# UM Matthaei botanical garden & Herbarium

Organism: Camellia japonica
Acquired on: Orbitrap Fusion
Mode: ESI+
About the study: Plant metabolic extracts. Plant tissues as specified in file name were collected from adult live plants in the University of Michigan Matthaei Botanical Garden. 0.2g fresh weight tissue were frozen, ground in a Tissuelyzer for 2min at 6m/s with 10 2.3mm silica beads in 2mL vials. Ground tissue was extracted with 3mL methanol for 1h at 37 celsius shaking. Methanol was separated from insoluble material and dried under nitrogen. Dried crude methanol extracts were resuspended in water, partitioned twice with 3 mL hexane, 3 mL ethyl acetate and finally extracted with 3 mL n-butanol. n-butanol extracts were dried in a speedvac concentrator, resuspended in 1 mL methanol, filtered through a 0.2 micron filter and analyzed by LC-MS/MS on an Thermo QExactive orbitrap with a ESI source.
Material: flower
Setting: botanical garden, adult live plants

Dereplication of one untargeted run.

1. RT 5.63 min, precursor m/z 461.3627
85.0653|0.09 <C5H9O+>;95.0860|0.05 <C7H11+>;109.0651|0.15 <C7H9O+>;
109.1014|0.05 <C8H13+>;111.0807|0.26 <C7H11O+>;119.0857|0.05 <C9H11+>;
121.1015|0.05 <C9H13+>;127.0754|0.17 <C7H11O2+>;133.1013|0.05 <C10H13+>;
135.1168|0.05 <C10H15+>;139.1115|0.07 <C9H15O+>;161.1324|0.05 <C12H17+>;
179.1431|0.05 <C12H19O+>;189.1635|0.27 <C14H21+>;191.1792|0.06 <C14H23+>;
201.1640|0.10 <C15H21+>;207.1741|1.00 <C14H23O+>;213.1629|0.06 <C16H21+>;
221.1536|0.07 <C14H21O2+>;235.1696|0.07 <C15H23O2+>;239.1635|0.42 <C14H23O3+>;
281.2253|0.09;299.2367|0.57 <C21H31O+>;317.2469|0.56 <C21H33O2+>;
335.2581|0.20 <C21H35O3+>;425.3416|0.05 <C29H45O2+ loss of 2 H2O>;443.3510|0.34 <C29H47O3+ loss of H2O>;
461.3623|0.18 <C29H49O4+ precursor>
Call: Tentative composition C29H49O4+.

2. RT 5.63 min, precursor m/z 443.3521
85.0655|0.11 <C5H9O+>;95.0858|0.11 <C7H11+>;111.0806|0.20 <C7H11O+>;
123.1170|0.07 <C9H15+>;127.0754|0.17 <C7H11O2+>;135.1167|0.12 <C10H15+>;
147.1167|0.18 <C11H15+>;149.1324|0.13 <C11H17+>;161.1326|0.07 <C12H17+>;
163.1127|0.12 <C11H15O+>;173.1330|0.07 <C13H17+>;179.1435|0.09 <C12H19O+>;
189.1638|0.84 <C14H21+>;191.1798|0.39 <C14H23+>;201.1632|0.15 <C15H21+>;
207.1743|0.10 <C14H23O+>;221.1537|0.14 <C14H21O2+>;223.1708|0.08;
235.1688|0.11 <C15H23O2+>;239.1637|0.08 <C14H23O3+>;255.2104|0.08 <C19H27+>;
281.2238|0.10;299.2365|0.71 <C21H31O+>;317.2466|0.44 <C21H33O2+>;
383.1544|0.11;407.3290|0.08;425.3419|0.49 <C29H45O2+ loss of H2O>;
443.3514|1.00 <C29H47O3+ precursor>
Call: The ion is C29H47O3+.

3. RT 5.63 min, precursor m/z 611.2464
54.0489|0.01;189.0522|0.13 <C9H10NaO3+>;191.9231|0.02;
203.0676|0.06 <C10H12NaO3+>;217.0840|0.03 <C11H14NaO3+>;242.8653|0.01;
266.2504|0.01;313.2732|0.02;383.1449|0.02;
399.1421|0.03 <C20H24NaO7+>;413.1573|0.04 <C21H26NaO7+>;414.1641|0.23 <C21H27NaO7+•>;
415.1732|0.03 <C21H28NaO7+>;454.1403|0.02;602.1036|0.02;
611.2451|1.00 <C31H40NaO11+ precursor>
Call: Likely formula C31H40O11 ([M+Na]+, ion C31H40NaO11+).

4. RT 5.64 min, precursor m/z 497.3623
81.0705|0.06 <C6H9+>;95.0859|0.11 <C7H11+>;107.0858|0.08 <C8H11+>;
109.1013|0.09 <C8H13+>;121.1013|0.14 <C9H13+>;123.1168|0.05 <C9H15+>;
133.1014|0.05 <C10H13+>;135.1171|0.12 <C10H15+>;145.1006|0.05 <C11H13+>;
149.1323|0.08 <C11H17+>;187.1479|0.08 <C14H19+>;189.1635|0.05 <C14H21+>;
191.1791|1.00 <C14H23+>;199.1478|0.05 <C15H19+>;201.1638|0.08 <C15H21+>;
203.1427|0.09;203.1787|0.20 <C15H23+>;205.1948|0.07 <C15H25+>;
215.1424|0.09;217.1585|0.10;217.1949|0.07 <C16H25+>;
229.1587|0.13;233.1532|0.05 <C15H21O2+>;261.1486|0.07;
307.1905|0.11;419.3308|0.09;437.3407|0.06 <C30H45O2+ loss of C2H4O2>;
497.3607|0.42 <C32H49O4+ precursor>
Call: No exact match. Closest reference: Ursolic acid 3-acetate, CC(=O)OC1CCC2(C)C(CCC3(C)C2CC=C2C4C(C)C(C)CCC4(C(=O)O)CCC23C)C1(C)C ([M+H]+ 499.3782), shifted by -2.0157 (-H2). 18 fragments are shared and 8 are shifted. Likely C32H48O4, observed as [M+H]+. Treat the relationship as a lead only.

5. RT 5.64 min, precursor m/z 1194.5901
85.0289|0.20 <C4H5O2+>;91.0392|0.15 <C3H7O3+>;97.0286|0.15 <C5H5O2+>;
127.0391|0.27 <C6H7O3+>;141.0181|0.29 <C6H5O4+>;145.0492|0.36 <C6H9O4+>;
159.0289|0.11 <C6H7O5+>;163.0599|1.00 <C6H11O5+>;177.0391|0.04 <C6H9O6+>;
187.0604|0.09 <C8H11O5+>;191.1787|0.23 <C14H23+>;203.1790|0.04 <C15H23+>;
285.0601|0.05 <C12H13O8+>;303.0681|0.05;321.0811|0.10 <C12H17O10+>;
339.0910|0.16;419.3316|0.06 <C30H43O+>;425.3417|0.04 <C29H45O2+>;
437.3415|0.09 <C30H45O2+>;467.3504|0.11;479.3531|0.09 <C32H47O3+>;
485.3625|0.11 <C31H49O4+>;497.3615|0.42 <C32H49O4+>;661.3939|0.05
Call: Likely formula C56H88O26 ([M+NH4]+, ion C56H92NO26+).

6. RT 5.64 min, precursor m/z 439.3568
56.0529|0.03;95.0861|0.04 <C7H11+>;105.0699|0.04 <C8H9+>;
121.1007|0.05 <C9H13+>;135.1165|0.04 <C10H15+>;171.1172|0.06 <C13H15+>;
185.1306|0.04;189.1639|0.05 <C14H21+>;191.1797|0.15 <C14H23+>;
203.1788|0.10 <C15H23+>;207.1750|0.08 <C14H23O+>;213.1635|0.07 <C16H21+>;
217.1592|0.05 <C15H21O+>;231.1742|0.20 <C16H23O+>;421.3466|0.38 <C30H45O+ loss of H2O>;
439.3577|1.00 <C30H47O2+ precursor>
Call: The ion is C30H47O2+. May be an in-source fragment.

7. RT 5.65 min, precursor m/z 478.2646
57.0345|0.06 <C3H5O+>;69.0340|0.24 <C4H5O+>;73.0292|0.09 <C3H5O2+>;
81.0704|0.10 <C6H9+>;85.0289|0.21 <C4H5O2+>;87.0444|0.25 <C4H7O2+>;
91.0394|0.06 <C3H7O3+>;93.0703|0.42 <C7H9+>;95.0862|0.07 <C7H11+>;
97.0288|0.34 <C5H5O2+>;107.0858|0.72 <C8H11+>;109.1013|0.07 <C8H13+>;
115.0391|0.71 <C5H7O3+>;121.1013|0.37 <C9H13+>;127.0390|0.10 <C6H7O3+>;
133.0494|0.57 <C5H9O4+>;135.1169|0.13 <C10H15+>;145.0495|0.15 <C6H9O4+>;
147.1165|0.05 <C11H15+>;149.1324|1.00 <C11H17+>;149.9510|0.04;
150.0763|0.19 <C5H12NO4+>;161.1331|0.05 <C12H17+>;167.1429|0.10;
189.1266|0.05;191.1435|0.06 <C13H19O+>;382.7758|0.04
Call: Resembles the [M+NH4]+ spectrum of a known compound (CC1(C)C2CC=C(COC3OC(COC4OCC(O)(CO)C4O)C(O)C(O)C3O)C1C2, m/z 464.2490); the precursor differs by +CH2. 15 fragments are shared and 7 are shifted. Formula C22H36O10, [M+NH4]+. Most simply one more CH2 (methylated form or homolog), position undetermined. The formula is firmer than the structure.

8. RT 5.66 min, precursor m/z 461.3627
85.0654|0.10 <C5H9O+>;95.0860|0.06 <C7H11+>;109.0652|0.13 <C7H9O+>;
111.0806|0.19 <C7H11O+>;113.0600|0.04 <C6H9O2+>;119.0859|0.05 <C9H11+>;
123.1170|0.05 <C9H15+>;127.0756|0.20 <C7H11O2+>;135.1170|0.06 <C10H15+>;
139.1116|0.06 <C9H15O+>;147.1167|0.06 <C11H15+>;159.1168|0.06 <C12H15+>;
165.1276|0.05 <C11H17O+>;179.1432|0.07 <C12H19O+>;185.1324|0.05 <C14H17+>;
189.1635|0.23 <C14H21+>;201.1636|0.07 <C15H21+>;203.1426|0.05 <C14H19O+>;
207.1741|1.00 <C14H23O+>;221.1534|0.08 <C14H21O2+>;239.1635|0.44 <C14H23O3+>;
281.2270|0.13;299.2366|0.57 <C21H31O+>;317.2472|0.52 <C21H33O2+>;
335.2580|0.18 <C21H35O3+>;425.3424|0.05 <C29H45O2+ loss of 2 H2O>;443.3518|0.36 <C29H47O3+ loss of H2O>;
461.3615|0.25 <C29H49O4+ precursor>
Call: Tentative composition C29H49O4+.

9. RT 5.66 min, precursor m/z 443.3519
96.0065|0.04;109.0650|0.05 <C7H9O+>;111.0807|0.12 <C7H11O+>;
123.1169|0.04 <C9H15+>;127.0750|0.11 <C7H11O2+>;135.1171|0.05 <C10H15+>;
149.1324|0.08 <C11H17+>;173.1329|0.04 <C13H17+>;179.1423|0.06 <C12H19O+>;
189.1637|0.40 <C14H21+>;191.1794|0.14 <C14H23+>;205.1571|0.05;
207.1745|0.09 <C14H23O+>;221.1537|0.10 <C14H21O2+>;232.0710|0.07;
235.1686|0.08 <C15H23O2+>;281.2243|0.06;299.2357|0.40;
317.2483|0.18 <C21H33O2+>;337.9236|0.04;383.1480|0.06;
407.3316|0.06 <C29H43O+ loss of 2 H2O>;425.3417|0.29 <C29H45O2+ loss of H2O>;443.3512|1.00 <C29H47O3+ precursor>
Call: The ion is C29H47O3+.

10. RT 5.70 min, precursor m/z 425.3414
54.9054|0.03;75.8944|0.03;95.0859|0.07 <C7H11+>;
109.1015|0.06 <C8H13+>;137.1327|0.06 <C10H17+>;147.1178|0.04 <C11H15+>;
149.1326|0.07 <C11H17+>;189.1627|0.05;191.1789|0.12 <C14H23+>;
203.1430|0.08 <C14H19O+>;217.1586|0.06 <C15H21O+>;217.1950|0.05 <C16H25+>;
219.1375|0.12 <C14H19O2+>;227.0311|0.04;249.9286|0.05;
407.3305|0.14 <C29H43O+ loss of H2O>;425.3395|1.00 <C29H45O2+ precursor>
Call: The ion is C29H45O2+.

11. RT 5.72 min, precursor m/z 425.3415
95.0857|0.08 <C7H11+>;108.0724|0.04;109.1016|0.08 <C8H13+>;
121.1012|0.09 <C9H13+>;123.1169|0.05 <C9H15+>;135.1168|0.07 <C10H15+>;
137.1326|0.09 <C10H17+>;149.1328|0.08 <C11H17+>;189.1638|0.08 <C14H21+>;
191.1790|0.20 <C14H23+>;203.1429|0.11 <C14H19O+>;203.1795|0.05 <C15H23+>;
217.1583|0.20 <C15H21O+>;217.1932|0.05;219.1376|0.51 <C14H19O2+>;
219.2106|0.09 <C16H27+>;352.7451|0.05;385.1750|0.04;
407.3305|0.31 <C29H43O+ loss of H2O>;419.4091|0.04;425.3401|1.00 <C29H45O2+ precursor>
Call: The ion is C29H45O2+.

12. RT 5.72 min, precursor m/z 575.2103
96.1206|0.04;116.9329|0.04;120.9783|0.04;
201.0366|0.07 <C6H10NaO6+>;203.0524|0.18 <C6H12NaO6+>;216.0759|0.18 <C11H13NaO3+•>;
217.0830|0.05 <C11H14NaO3+>;337.7417|0.10;365.1370|0.14 <C20H22NaO5+>;
575.2087|1.00 <C27H36NaO12+ precursor>
Call: Likely formula C27H36O12 ([M+Na]+, ion C27H36NaO12+).
Chance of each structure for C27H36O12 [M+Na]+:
- 0.13 C=CCc1cc(OC)c(OC(CO)C(OC2OC(CO)C(O)C(O)C2O)c2ccc(O)c(OC)c2)c(OC)c1 (in silico)
- 0.08 COCC=Cc1ccc(OC(CO)C(OC2OC(CO)C(O)C(O)C2O)c2ccc(O)c(OC)c2)c(OC)c1 (in silico)
- 0.79 not listed

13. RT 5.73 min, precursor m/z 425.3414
64.9210|0.05;80.0864|0.05;83.8700|0.06;
91.0322|0.05;95.0862|0.05 <C7H11+>;121.1012|0.05 <C9H13+>;
149.1329|0.08 <C11H17+>;191.1794|0.09 <C14H23+>;203.1431|0.07 <C14H19O+>;
217.1577|0.08;219.1377|0.18 <C14H19O2+>;245.0414|0.07;
377.6862|0.08;407.3297|0.16 <C29H43O+ loss of H2O>;425.3406|1.00 <C29H45O2+ precursor>
Call: The ion is C29H45O2+.
Chance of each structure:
- 0.13 CC1(C)C=C2C3=CCC4C5(C)CCC(O)C(C)(C)C5CCC4(C)C3(C)CC(=O)C2CC1 as [M+H]+
- 0.12 CC1(C)CCC2=C(C1)C1=CC(=O)C3C4(C)CCC(O)C(C)(C)C4CCC3(C)C1(C)CC2 as [M+H]+
- 0.11 CC1(C)CCC2(O)C(=O)CC3(C)C(=CCC4C5(C)CCC(O)C(C)(C)C5CCC43C)C2C1 as [M+H-H2O]+
- 0.07 CC1(C)CCC2=C(C1)C1=CCC3C4(C)CCC(O)C(C)(C)C4CCC3(C)C1(C)CC2=O as [M+H]+
- 0.57 not listed

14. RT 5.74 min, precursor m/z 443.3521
60.0567|0.03;95.0857|0.04 <C7H11+>;109.1014|0.29 <C8H13+>;
111.1171|0.06 <C8H15+>;119.0852|0.04 <C9H11+>;123.1161|0.03 <C9H15+>;
135.1165|0.05 <C10H15+>;149.1323|0.04 <C11H17+>;161.1315|0.04;
175.1491|0.04 <C13H19+>;189.1633|0.11 <C14H21+>;197.9896|0.03;
201.1633|0.04 <C15H21+>;203.1426|0.13 <C14H19O+>;203.1795|0.06 <C15H23+>;
207.1739|0.23 <C14H23O+>;217.1599|0.05;221.1536|0.06 <C14H21O2+>;
227.1797|0.03 <C17H23+>;241.1933|0.03;291.2303|0.04;
305.0042|0.03;389.3165|0.04;399.3261|0.17 <C27H43O2+ loss of C2H4O>;
401.3414|0.05 <C27H45O2+ loss of C2H2O>;407.3313|0.10 <C29H43O+ loss of 2 H2O>;425.3409|0.33 <C29H45O2+ loss of H2O>;
443.3514|1.00 <C29H47O3+ precursor>
Call: The ion is C29H47O3+.

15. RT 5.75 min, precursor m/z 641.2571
98.9566|0.02;152.1790|0.02;189.0522|0.06 <C9H10NaO3+>;
233.0779|0.13 <C11H14NaO4+>;234.0855|0.06 <C11H15NaO4+•>;247.0934|0.06 <C12H16NaO4+>;
388.3199|0.02;399.1428|0.07;413.1562|0.22 <C21H26NaO7+>;
429.1549|0.05 <C23H25O8+>;444.1755|0.17 <C22H29NaO8+•>;445.1837|0.03 <C22H30NaO8+>;
571.7340|0.02;595.9511|0.02;641.2564|1.00 <C32H42NaO12+ precursor>
Call: Likely formula C32H42O12 ([M+Na]+, ion C32H42NaO12+). Likely class: Dibenzylbutane lignans.

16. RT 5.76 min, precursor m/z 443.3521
93.0704|0.02 <C7H9+>;95.0857|0.04 <C7H11+>;107.0855|0.03 <C8H11+>;
109.1014|0.28 <C8H13+>;135.1167|0.03 <C10H15+>;149.1322|0.04 <C11H17+>;
175.1476|0.05 <C13H19+>;177.1275|0.03 <C12H17O+>;187.1488|0.05 <C14H19+>;
189.1635|0.12 <C14H21+>;191.1788|0.03 <C14H23+>;201.1614|0.03;
203.1431|0.07 <C14H19O+>;203.1796|0.03 <C15H23+>;207.1744|0.19 <C14H23O+>;
217.1601|0.04;219.1379|0.04 <C14H19O2+>;221.1534|0.04 <C14H21O2+>;
232.0704|0.04;299.2334|0.02;319.2286|0.03;
329.2458|0.02;383.1470|0.04;399.3249|0.15 <C27H43O2+ loss of C2H4O>;
401.3409|0.04 <C27H45O2+ loss of C2H2O>;407.3316|0.12 <C29H43O+ loss of 2 H2O>;425.3408|0.30 <C29H45O2+ loss of H2O>;
443.3515|1.00 <C29H47O3+ precursor>
Call: The ion is C29H47O3+.

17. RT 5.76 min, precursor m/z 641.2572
55.9521|0.02;59.0842|0.02;110.1316|0.02;
189.0520|0.06 <C9H10NaO3+>;233.0787|0.15 <C11H14NaO4+>;234.0861|0.05 <C11H15NaO4+•>;
247.0943|0.05 <C12H16NaO4+>;399.1419|0.08 <C20H24NaO7+>;413.1576|0.16 <C21H26NaO7+>;
429.1514|0.03 <C21H26NaO8+>;444.1744|0.13 <C22H29NaO8+•>;592.0808|0.03;
641.2561|1.00 <C32H42NaO12+ precursor>
Call: Likely formula C32H42O12 ([M+Na]+, ion C32H42NaO12+). Likely class: Dibenzylbutane lignans.

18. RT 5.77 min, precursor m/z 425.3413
81.0370|0.04;109.1012|0.10 <C8H13+>;137.1324|0.08 <C10H17+>;
149.1323|0.04 <C11H17+>;189.1633|0.08 <C14H21+>;191.1783|0.06;
201.1639|0.05 <C15H21+>;203.1430|0.05 <C14H19O+>;203.1806|0.06;
219.1379|0.09 <C14H19O2+>;277.6931|0.05;304.3188|0.04;
337.7221|0.08;337.7595|0.09;381.3146|0.06 <C27H41O+ loss of C2H4O>;
387.0594|0.04;407.3318|0.16 <C29H43O+ loss of H2O>;425.3407|1.00 <C29H45O2+ precursor>
Call: The ion is C29H45O2+.
Chance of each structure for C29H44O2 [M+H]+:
- 0.16 CC(C)=CCCC(C)C1CCC2C3C(=O)C=C4C(C)(C)C(=O)CCC4(C)C3CCC12C
- 0.06 CC(C)=CCCC(C)C1CCC2C3CC=C4C(C)(C)C(=O)CCC4(C)C3CC(=O)C12C
- 0.04 CC1(C)CCC2=CCC3(C)C(=CCC4C5(C)CCC(=O)C(C)(CO)C5CCC43C)C2C1
- 0.74 not listed

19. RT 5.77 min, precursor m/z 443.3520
109.1012|0.34 <C8H13+>;135.1164|0.05 <C10H15+>;175.1476|0.09 <C13H19+>;
189.1628|0.12;203.1423|0.10 <C14H19O+>;203.1790|0.09 <C15H23+>;
207.1744|0.18 <C14H23O+>;219.1361|0.06;221.1523|0.05;
232.0704|0.14;323.7072|0.07;337.6962|0.06;
337.7333|0.17;383.1493|0.16;399.3275|0.08 <C27H43O2+ loss of C2H4O>;
407.3291|0.14;425.3412|0.32 <C29H45O2+ loss of H2O>;443.3523|1.00 <C29H47O3+ precursor>
Call: The ion is C29H47O3+.
Chance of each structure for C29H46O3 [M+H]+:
- 0.11 4beta-methylzymosterol-4alpha-carboxylate, CC(C)=CCCC(C)C1CCC2C3=C(CCC21C)C1(C)CCC(O)C(C)(C(=O)O)C1CC3
- 0.03 CC(CCC=CC(=O)O)C1CCC2(C)C3=C(CCC12C)C1(C)CCC(O)C(C)(C)C1CC3
- 0.03 CC(=CCCC(C)C1CCC2C3CCC4C(C)(C)C(O)CCC45CC35CCC12C)C(=O)O
- 0.83 not listed

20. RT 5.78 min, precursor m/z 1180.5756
85.0289|0.25 <C4H5O2+>;91.0393|0.16 <C3H7O3+>;97.0288|0.14 <C5H5O2+>;
127.0389|0.27 <C6H7O3+>;141.0181|0.37 <C6H5O4+>;145.0495|0.44 <C6H9O4+>;
159.0288|0.12 <C6H7O5+>;163.0598|1.00 <C6H11O5+>;177.0396|0.04 <C6H9O6+>;
191.1789|0.07 <C14H23+>;321.0813|0.13 <C12H17O10+>;339.0913|0.17 <C12H19O11+>;
405.3149|0.10 <C29H41O+>;465.3353|0.19 <C31H45O3+>;483.3457|0.18 <C31H47O4+>
Call: Likely formula C55H86O26 ([M+NH4]+, ion C55H90NO26+). Likely class: Organooxygen compounds.

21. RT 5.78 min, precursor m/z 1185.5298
343.0645|0.05 <C12H16NaO10+>;365.1049|1.00 <C12H22NaO11+>;685.1785|0.86 <C24H38NaO21+>;
1185.5282|0.71 <C55H86NaO26+ precursor>
Call: Likely formula C55H86O26 ([M+Na]+, ion C55H86NaO26+). This ion alone may not settle the call.

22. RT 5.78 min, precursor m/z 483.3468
81.0704|0.13 <C6H9+>;95.0858|0.24 <C7H11+>;107.0860|0.10 <C8H11+>;
109.1016|0.09 <C8H13+>;119.0855|0.17 <C9H11+>;121.1014|0.18 <C9H13+>;
135.1168|0.26 <C10H15+>;137.1325|0.11 <C10H17+>;149.1324|0.13 <C11H17+>;
161.1327|0.09 <C12H17+>;173.1323|0.10 <C13H17+>;187.1474|0.18 <C14H19+>;
189.1634|0.43 <C14H21+>;191.1792|0.97 <C14H23+>;201.1273|0.26 <C14H17O+>;
201.1638|0.20 <C15H21+>;203.1431|0.14 <C14H19O+>;203.1797|0.21 <C15H23+>;
215.1428|0.27 <C15H19O+>;217.1953|0.09 <C16H25+>;261.1485|0.26 <C16H21O3+>;
275.1639|0.21 <C17H23O3+>;313.2515|0.29;405.3147|0.42 <C29H41O+ loss of C2H6O3>;
423.3253|0.29 <C29H43O2+ loss of C2H4O2>;441.3346|0.16;465.3364|0.33 <C31H45O3+ loss of H2O>;
483.3463|1.00 <C31H47O4+ precursor>
Call: The ion is C31H47O4+.
